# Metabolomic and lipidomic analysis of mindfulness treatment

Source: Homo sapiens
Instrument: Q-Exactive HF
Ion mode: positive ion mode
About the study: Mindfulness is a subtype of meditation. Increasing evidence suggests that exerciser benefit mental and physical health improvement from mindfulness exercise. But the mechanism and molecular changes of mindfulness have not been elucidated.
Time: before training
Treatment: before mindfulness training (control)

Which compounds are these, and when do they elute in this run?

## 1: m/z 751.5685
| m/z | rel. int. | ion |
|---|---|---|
| 69.070 | 2 |  |
| 71.073 | 9 |  |
| 81.070 | 3 |  |
| 86.097 | 77 | C5H12N+ |
| 93.070 | 2 |  |
| 146.981 | 60 | C2H5NaO4P+ |
| 308.294 | 6 |  |
| 528.513 | 7 |  |
| 568.505 | 100 | C36H67NNaO2+ |
| 692.498 | 39 | C38H72NNaO6P+ (loss of C3H9N) |
| 751.571 | 100 | C41H81N2NaO6P+ (precursor) |
Call: Ion C41H81N2NaO6P+, likely [M+Na]+ of C41H81N2O6P; structure open. RT 10.55 min.

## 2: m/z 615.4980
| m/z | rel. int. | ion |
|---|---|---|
| 67.055 | 22 | C5H7+ |
| 81.070 | 35 | C6H9+ |
| 93.070 | 17 | C7H9+ |
| 95.086 | 28 | C7H11+ |
| 107.085 | 15 | C8H11+ |
| 109.101 | 13 | C8H13+ |
| 119.085 | 12 | C9H11+ |
| 121.101 | 16 | C9H13+ |
| 133.101 | 14 | C10H13+ |
| 135.116 | 14 | C10H15+ |
| 206.952 | 23 |  |
| 261.221 | 13 | C18H29O+ |
| 597.487 | 12 | C39H65O4+ (loss of H2O) |
| 615.498 | 100 | C39H67O5+ (precursor) |
Call: Ion C39H67O5+, likely [M+H]+ of C39H66O5; structure open. RT 10.63 min.

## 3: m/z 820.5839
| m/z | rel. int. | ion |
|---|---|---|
| 60.081 | 2 |  |
| 86.097 | 23 | C5H12N+ |
| 125.000 | 10 | C2H6O4P+ |
| 162.956 | 3 |  |
| 184.073 | 100 | C5H15NO4P+ |
| 206.836 | 6 |  |
| 820.577 | 12 | C47H83NO8P+ (precursor) |
Call: The ion is C47H83NO8P+. RT 9.37 min.

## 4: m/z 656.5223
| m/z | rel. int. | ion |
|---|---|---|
| 67.055 | 28 | C5H7+ |
| 79.055 | 17 | C6H7+ |
| 81.070 | 34 | C6H9+ |
| 91.055 | 21 | C7H7+ |
| 93.070 | 13 | C7H9+ |
| 95.086 | 32 | C7H11+ |
| 107.085 | 18 | C8H11+ |
| 119.085 | 18 | C9H11+ |
| 131.086 | 9 | C10H11+ |
| 201.163 | 14 | C15H21+ |
| 267.210 | 16 | C20H27+ |
| 335.256 | 17 |  |
| 337.273 | 100 | C21H37O3+ |
| 359.256 | 14 |  |
Call: [M+NH4]+ of DG 18:2_20:5, C41H66O5 (rule-based lipid annotation). Chain lengths come from the fragments; sn-positions and double-bond positions are open. RT 10.26 min.

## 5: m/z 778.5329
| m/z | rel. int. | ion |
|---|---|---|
| 57.070 | 7 | C4H9+ |
| 67.055 | 10 | C5H7+ |
| 71.073 | 9 |  |
| 71.086 | 7 | C5H11+ |
| 81.070 | 12 | C6H9+ |
| 86.097 | 59 | C5H12N+ |
| 93.070 | 9 | C7H9+ |
| 95.086 | 14 | C7H11+ |
| 146.981 | 100 | C2H5NaO4P+ |
| 184.073 | 9 |  |
| 573.485 | 12 | C35H66NaO4+ |
| 595.468 | 23 |  |
| 719.460 | 21 |  |
| 778.534 | 90 | C42H78NNaO8P+ (precursor) |
Call: The ion is C42H78NNaO8P+. Class: Glycerophospholipids. RT 9.28 min.

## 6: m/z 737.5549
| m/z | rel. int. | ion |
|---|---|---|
| 69.070 | 2 |  |
| 71.073 | 9 |  |
| 86.097 | 57 | C5H12N+ |
| 93.071 | 2 |  |
| 95.086 | 2 |  |
| 146.981 | 56 | C2H5NaO4P+ |
| 178.070 | 3 |  |
| 229.783 | 2 |  |
| 309.136 | 2 |  |
| 330.150 | 2 |  |
| 514.496 | 3 |  |
| 554.490 | 86 | C35H65NNaO2+ |
| 678.481 | 34 |  |
| 737.555 | 100 | C40H79N2NaO6P+ (precursor) |
Call: Ion C40H79N2NaO6P+, likely [M+Na]+ of C40H79N2O6P; structure open. RT 9.49 min.

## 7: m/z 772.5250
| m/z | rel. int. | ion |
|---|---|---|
| 67.055 | 16 | C5H7+ |
| 79.055 | 16 | C6H7+ |
| 81.070 | 14 | C6H9+ |
| 86.097 | 20 | C5H12N+ |
| 91.055 | 20 | C7H7+ |
| 93.070 | 19 | C7H9+ |
| 95.086 | 13 | C7H11+ |
| 105.070 | 8 | C8H9+ |
| 119.085 | 11 | C9H11+ |
| 125.000 | 9 | C2H6O4P+ |
| 131.085 | 9 | C10H11+ |
| 184.073 | 100 | C5H15NO4P+ |
| 385.272 | 63 | C18H42O6P+ |
| 388.260 | 29 | C20H39NO4P+ |
Call: The ion is C45H75NO7P+. Class: Glycerophospholipids. RT 9.40 min.

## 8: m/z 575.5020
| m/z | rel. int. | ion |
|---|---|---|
| 57.071 | 17 | C4H9+ |
| 67.055 | 26 | C5H7+ |
| 69.070 | 9 | C5H9+ |
| 71.086 | 16 | C5H11+ |
| 79.055 | 5 | C6H7+ |
| 81.070 | 30 | C6H9+ |
| 83.086 | 9 | C6H11+ |
| 85.101 | 4 | C6H13+ |
| 93.070 | 3 | C7H9+ |
| 95.086 | 30 | C7H11+ |
| 97.101 | 4 | C7H13+ |
| 109.101 | 15 | C8H13+ |
| 123.116 | 4 | C9H15+ |
| 575.503 | 100 | C37H67O4+ (precursor) |
Call: The ion is C37H67O4+. Class: Glycerolipids. RT 9.45 min.

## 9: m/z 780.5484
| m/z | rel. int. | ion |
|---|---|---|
| 57.071 | 7 | C4H9+ |
| 67.055 | 10 | C5H7+ |
| 71.073 | 7 |  |
| 71.086 | 6 | C5H11+ |
| 81.070 | 14 | C6H9+ |
| 86.097 | 50 | C5H12N+ |
| 95.086 | 13 | C7H11+ |
| 109.101 | 6 | C8H13+ |
| 146.981 | 100 | C2H5NaO4P+ |
| 184.073 | 11 |  |
| 575.503 | 11 |  |
| 597.484 | 18 |  |
| 721.475 | 16 |  |
| 780.550 | 63 | C42H80NNaO8P+ (precursor) |
Call: Ion C42H80NNaO8P+, likely [M+Na]+ of C42H80NO8P; structure open. Class: Glycerophospholipids. RT 10.79 min.

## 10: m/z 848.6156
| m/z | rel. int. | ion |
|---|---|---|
| 60.081 | 3 |  |
| 86.097 | 21 | C5H12N+ |
| 125.000 | 10 | C2H6O4P+ |
| 184.073 | 100 | C5H15NO4P+ |
| 848.615 | 11 | C49H87NO8P+ (precursor) |
Call: The ion is C49H87NO8P+. Class: Glycerophospholipids. RT 10.56 min.

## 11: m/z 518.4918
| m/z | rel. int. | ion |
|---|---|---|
| 81.070 | 3 |  |
| 82.066 | 6 | C5H8N+ |
| 250.253 | 9 | C17H32N+ |
| 262.252 | 100 | C18H32N+ |
| 280.262 | 12 |  |
| 500.479 | 2 |  |
| 518.494 | 22 | C34H64NO2+ (precursor) |
Call: The ion is C34H64NO2+. RT 10.27 min.

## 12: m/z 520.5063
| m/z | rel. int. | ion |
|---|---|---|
| 67.055 | 11 | C5H7+ |
| 69.070 | 11 | C5H9+ |
| 79.054 | 8 | C6H7+ |
| 81.070 | 10 | C6H9+ |
| 82.065 | 7 | C5H8N+ |
| 83.086 | 9 | C6H11+ |
| 93.070 | 7 | C7H9+ |
| 95.086 | 9 | C7H11+ |
| 252.268 | 8 | C17H34N+ |
| 264.268 | 85 | C18H34N+ |
| 280.262 | 26 |  |
| 282.279 | 10 | C18H36NO+ |
| 502.497 | 36 |  |
| 520.507 | 100 | C34H66NO2+ (precursor) |
Call: Fragments are those of a ceramide. Mass fits Cer 18:1;O2/16:0, C34H67NO3, as [M+H-H2O]+. Double-bond positions are not determined. RT 10.56 min.

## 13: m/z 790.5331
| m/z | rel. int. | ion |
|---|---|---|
| 57.071 | 9 | C4H9+ |
| 67.055 | 9 | C5H7+ |
| 71.074 | 11 |  |
| 81.070 | 10 | C6H9+ |
| 86.097 | 80 | C5H12N+ |
| 91.055 | 12 | C7H7+ |
| 95.086 | 11 | C7H11+ |
| 125.000 | 8 |  |
| 146.981 | 100 | C2H5NaO4P+ |
| 184.073 | 78 |  |
| 299.257 | 12 | C18H35O3+ |
| 607.468 | 41 |  |
| 731.460 | 23 |  |
| 790.535 | 85 | C43H78NNaO8P+ (precursor) |
Call: Ion C43H78NNaO8P+, likely [M+Na]+ of C43H78NO8P; structure open. Class: Glycerophospholipids. RT 9.31 min.

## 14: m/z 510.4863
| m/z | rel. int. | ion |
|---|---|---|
| 68.080 | 3 |  |
| 82.065 | 5 | C5H8N+ |
| 89.060 | 5 |  |
| 207.199 | 12 |  |
| 207.222 | 8 |  |
| 247.839 | 4 |  |
| 252.269 | 5 | C17H34N+ |
| 264.268 | 100 | C18H34N+ |
| 282.278 | 15 |  |
| 492.476 | 38 |  |
Call: Cer 18:1;O2/14:0, C32H63NO3, [M+H]+; ceramide by its class-specific fragments. RT 9.91 min.

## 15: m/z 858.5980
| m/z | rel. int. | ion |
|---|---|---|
| 60.081 | 3 |  |
| 86.097 | 19 | C5H12N+ |
| 125.000 | 11 | C2H6O4P+ |
| 184.073 | 100 | C5H15NO4P+ |
| 858.599 | 8 | C50H85NO8P+ (precursor) |
Call: Lipid: PC 42:8 (C50H84NO8P, [M+H]+). RT 9.98 min.

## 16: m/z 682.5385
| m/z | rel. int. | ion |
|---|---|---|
| 67.055 | 38 | C5H7+ |
| 69.071 | 12 | C5H9+ |
| 79.055 | 28 | C6H7+ |
| 81.070 | 47 | C6H9+ |
| 83.086 | 10 | C6H11+ |
| 91.054 | 10 | C7H7+ |
| 93.070 | 11 | C7H9+ |
| 95.086 | 28 | C7H11+ |
| 107.086 | 9 | C8H11+ |
| 109.101 | 20 | C8H13+ |
| 119.086 | 12 | C9H11+ |
| 121.101 | 9 | C9H13+ |
| 337.273 | 100 | C21H37O3+ |
| 385.272 | 11 |  |
Call: [M+NH4]+ of DG 18:2_22:6, C43H68O5 (rule-based lipid annotation). RT 10.90 min.

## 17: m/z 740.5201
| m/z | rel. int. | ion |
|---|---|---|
| 67.055 | 21 | C5H7+ |
| 69.070 | 5 | C5H9+ |
| 79.055 | 5 | C6H7+ |
| 81.070 | 25 | C6H9+ |
| 86.097 | 16 | C5H12N+ |
| 93.070 | 8 | C7H9+ |
| 95.086 | 21 | C7H11+ |
| 107.085 | 5 | C8H11+ |
| 109.101 | 9 | C8H13+ |
| 121.101 | 4 | C9H13+ |
| 123.117 | 6 | C9H15+ |
| 125.000 | 8 | C2H6O4P+ |
| 184.073 | 100 | C5H15NO4P+ |
| 599.502 | 67 | C39H67O4+ |
Call: The ion is C41H75NO8P+. Class: Glycerophospholipids. RT 9.56 min.

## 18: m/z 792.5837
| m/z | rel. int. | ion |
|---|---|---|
| 60.081 | 3 |  |
| 86.097 | 18 | C5H12N+ |
| 125.000 | 10 | C2H6O4P+ |
| 184.073 | 100 | C5H15NO4P+ |
| 792.588 | 7 | C46H83NO7P+ (precursor) |
Call: Lipid: PC O-38:6 (C46H82NO7P, [M+H]+). RT 10.87 min.

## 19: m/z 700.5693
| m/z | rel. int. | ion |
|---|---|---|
| 81.070 | 3 |  |
| 82.065 | 5 | C5H8N+ |
| 236.237 | 3 |  |
| 252.268 | 9 | C17H34N+ |
| 264.268 | 100 | C18H34N+ |
| 282.278 | 7 |  |
| 502.496 | 8 |  |
| 520.508 | 22 | C34H66NO2+ |
| 682.560 | 21 | C40H76NO7+ (loss of H2O) |
Call: Level 3: HexCer 18:1;O2/16:0 | C40H77NO8 | [M+H]+. RT 11.01 min.

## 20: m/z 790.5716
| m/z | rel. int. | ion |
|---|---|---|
| 60.081 | 3 |  |
| 86.097 | 20 | C5H12N+ |
| 125.000 | 10 | C2H6O4P+ |
| 184.073 | 100 | C5H15NO4P+ |
| 790.573 | 7 | C46H81NO7P+ (precursor) |
Call: [M+H]+ of PC O-38:7, C46H80NO7P (rule-based lipid annotation). RT 10.67 min.

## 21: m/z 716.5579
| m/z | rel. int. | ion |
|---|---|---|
| 60.081 | 2 |  |
| 82.065 | 7 | C5H8N+ |
| 86.097 | 16 | C5H12N+ |
| 124.999 | 9 | C2H6O4P+ |
| 184.073 | 100 | C5H15NO4P+ |
| 252.267 | 16 |  |
| 264.268 | 86 | C18H34N+ |
| 282.279 | 4 |  |
| 506.491 | 2 |  |
| 518.490 | 20 |  |
| 536.504 | 23 | C34H66NO3+ |
| 698.553 | 16 |  |
| 716.547 | 7 |  |
Call: Lipid: PC O-32:2 (C40H78NO7P, [M+H]+). RT 10.57 min.

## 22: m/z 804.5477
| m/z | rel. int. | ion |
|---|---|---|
| 57.070 | 8 | C4H9+ |
| 67.055 | 8 | C5H7+ |
| 71.074 | 10 |  |
| 71.086 | 8 | C5H11+ |
| 81.070 | 7 | C6H9+ |
| 86.097 | 62 | C5H12N+ |
| 91.055 | 9 | C7H7+ |
| 95.086 | 9 | C7H11+ |
| 146.981 | 100 | C2H5NaO4P+ |
| 184.073 | 9 |  |
| 313.273 | 11 | C19H37O3+ |
| 621.484 | 47 |  |
| 745.475 | 28 |  |
| 804.549 | 93 | C44H80NNaO8P+ (precursor) |
Call: Ion C44H80NNaO8P+, likely [M+Na]+ of C44H80NO8P; structure open. Class: Glycerophospholipids. RT 10.46 min.

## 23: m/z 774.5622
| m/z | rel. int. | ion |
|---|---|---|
| 60.081 | 4 |  |
| 86.097 | 26 | C5H12N+ |
| 124.999 | 9 | C2H6O4P+ |
| 184.073 | 100 | C5H15NO4P+ |
| 774.559 | 13 | C42H81NO9P+ (precursor) |
Call: The ion is C42H81NO9P+. Class: Glycerophospholipids. RT 9.36 min.

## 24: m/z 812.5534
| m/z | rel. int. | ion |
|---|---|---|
| 60.081 | 5 | C3H10N+ |
| 67.055 | 6 | C5H7+ |
| 79.054 | 5 | C6H7+ |
| 86.097 | 55 | C5H12N+ |
| 91.054 | 5 | C7H7+ |
| 95.086 | 10 | C7H11+ |
| 125.000 | 11 |  |
| 146.981 | 42 | C2H5NaO4P+ |
| 184.073 | 100 |  |
| 185.076 | 35 |  |
| 186.078 | 33 |  |
| 629.487 | 9 |  |
| 753.482 | 23 | C43H71NaO7P+ (loss of C3H9N) |
| 812.560 | 65 | C46H80NNaO7P+ (precursor) |
Call: The ion is C46H80NNaO7P+. Class: Glycerophospholipids. Another ion of the same compound would help confirm this. RT 9.58 min.

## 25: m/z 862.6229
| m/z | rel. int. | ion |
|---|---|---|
| 82.066 | 5 |  |
| 184.073 | 10 |  |
| 252.268 | 10 | C17H34N+ |
| 264.268 | 100 | C18H34N+ |
| 282.279 | 10 | C18H36NO+ |
| 502.495 | 6 |  |
| 520.508 | 42 | C34H66NO2+ |
| 844.611 | 9 |  |
Call: [M+H]+ of Hex2Cer 18:1;O2/16:0, C46H87NO13; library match, given at the level the spectrum supports. RT 10.68 min.

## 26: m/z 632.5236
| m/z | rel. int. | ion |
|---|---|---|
| 67.055 | 35 | C5H7+ |
| 69.070 | 17 | C5H9+ |
| 79.055 | 21 | C6H7+ |
| 81.070 | 48 | C6H9+ |
| 93.070 | 27 | C7H9+ |
| 95.086 | 42 | C7H11+ |
| 107.085 | 14 | C8H11+ |
| 109.101 | 19 | C8H13+ |
| 121.101 | 18 | C9H13+ |
| 261.220 | 15 | C18H29O+ |
| 335.256 | 37 |  |
| 337.273 | 100 | C21H37O3+ |
| 597.484 | 16 |  |
| 615.492 | 16 |  |
Call: Ion formula probably C39H70NO5+. RT 11.00 min.

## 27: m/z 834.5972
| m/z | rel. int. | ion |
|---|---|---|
| 60.081 | 3 |  |
| 86.097 | 19 | C5H12N+ |
| 125.000 | 10 | C2H6O4P+ |
| 184.073 | 100 | C5H15NO4P+ |
| 834.598 | 8 | C48H85NO8P+ (precursor) |
Call: Level 3: PC 40:6 | C48H84NO8P | [M+H]+. RT 10.41 min.

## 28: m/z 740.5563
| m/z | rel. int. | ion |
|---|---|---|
| 60.082 | 4 |  |
| 67.055 | 3 |  |
| 81.070 | 4 | C6H9+ |
| 86.097 | 17 | C5H12N+ |
| 95.086 | 4 | C7H11+ |
| 125.000 | 10 | C2H6O4P+ |
| 184.073 | 100 | C5H15NO4P+ |
| 599.502 | 12 | C39H67O4+ |
| 740.558 | 11 | C42H79NO7P+ (precursor) |
Call: ether phosphatidylcholine; PC O-34:4; C42H78NO7P; [M+H]+. RT 10.04 min.

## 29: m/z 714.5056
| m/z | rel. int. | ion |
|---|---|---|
| 57.070 | 9 | C4H9+ |
| 67.055 | 12 | C5H7+ |
| 71.086 | 8 | C5H11+ |
| 79.055 | 7 | C6H7+ |
| 81.070 | 18 | C6H9+ |
| 83.086 | 4 |  |
| 85.101 | 8 | C6H13+ |
| 93.070 | 11 | C7H9+ |
| 95.086 | 17 | C7H11+ |
| 107.085 | 8 | C8H11+ |
| 109.101 | 9 | C8H13+ |
| 121.101 | 7 | C9H13+ |
| 184.073 | 12 | C5H15NO4P+ |
| 573.486 | 100 | C37H65O4+ |
Call: The ion is C39H73NO8P+. Class: Glycerophospholipids. RT 9.80 min.
